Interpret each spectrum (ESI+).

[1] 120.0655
Peak: 103.054, Intensity: 677
Peak: 102.091, Intensity: 28
Peak: 102.055, Intensity: 235 <C4H8NO2+>
Peak: 93.070, Intensity: 148
Peak: 92.049, Intensity: 22
Peak: 91.054, Intensity: 70
Peak: 84.044, Intensity: 44 <C4H6NO+>
Peak: 74.060, Intensity: 999 <C3H8NO+>
Peak: 72.081, Intensity: 27
Peak: 60.045, Intensity: 98 <C2H6NO+>
Peak: 57.034, Intensity: 31
Peak: 56.050, Intensity: 647 <C3H6N+>
Peak: 53.039, Intensity: 22
Call: Likely formula C4H9NO3 ([M+H]+, ion C4H10NO3+). Class: Carboxylic acids and derivatives. tR 2.5 min.
Ranked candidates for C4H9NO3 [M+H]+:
  threonine, CC(O)C(N)C(=O)O: 43%
  O=C(O)CNCCO: 7%
  other: 50%

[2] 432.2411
Peak: 432.240, Intensity: 993 <C21H38NO6S+ (precursor)>
Peak: 414.231, Intensity: 760 <C21H36NO5S+>
Peak: 293.211, Intensity: 999 <C18H29O3+>
Peak: 240.106, Intensity: 318 <C12H18NO2S+>
Peak: 139.112, Intensity: 348 <C9H15O+>
Peak: 109.101, Intensity: 347 <C8H13+>
Peak: 95.086, Intensity: 317 <C7H11+>
Peak: 93.070, Intensity: 300 <C7H9+>
Peak: 86.096, Intensity: 374 <C5H12N+>
Peak: 81.070, Intensity: 432 <C6H9+>
Peak: 70.065, Intensity: 354 <C4H8N+>
Peak: 69.070, Intensity: 565 <C5H9+>
Peak: 67.054, Intensity: 400 <C5H7+>
Peak: 55.055, Intensity: 301 <C4H7+>
Call: Ion formula probably C21H38NO6S+. This ion alone may not settle the call. tR 2.5 min.

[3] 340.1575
Peak: 340.158, Intensity: 999 <C17H26NO4S+ (precursor)>
Peak: 215.143, Intensity: 587 <C15H19O+>
Peak: 197.133, Intensity: 419 <C15H17+>
Peak: 187.148, Intensity: 577 <C14H19+>
Peak: 131.086, Intensity: 382 <C10H11+>
Peak: 126.022, Intensity: 365 <C2H8NO3S+>
Peak: 119.086, Intensity: 294 <C9H11+>
Peak: 117.070, Intensity: 370 <C9H9+>
Peak: 105.070, Intensity: 355 <C8H9+>
Peak: 93.070, Intensity: 298 <C7H9+>
Peak: 91.054, Intensity: 583 <C7H7+>
Peak: 88.022, Intensity: 394 <C3H6NS+>
Peak: 81.070, Intensity: 390 <C6H9+>
Peak: 79.054, Intensity: 367 <C6H7+>
Call: The ion is C17H26NO4S+. tR 2.5 min.

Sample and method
Source: Mus musculus
Instrument: Q Exactive
Study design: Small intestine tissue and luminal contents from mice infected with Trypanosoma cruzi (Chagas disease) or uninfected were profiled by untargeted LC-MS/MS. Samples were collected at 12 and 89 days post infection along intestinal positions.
Treatment: uninfected control
Distance from anus: 15 cm
Material: small intestine tissue
Time: 89 days post infection
Method: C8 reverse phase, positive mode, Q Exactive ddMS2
Setting: ileum
Health: healthy
Dataset: Mice GIMap Small-Intestine Positive
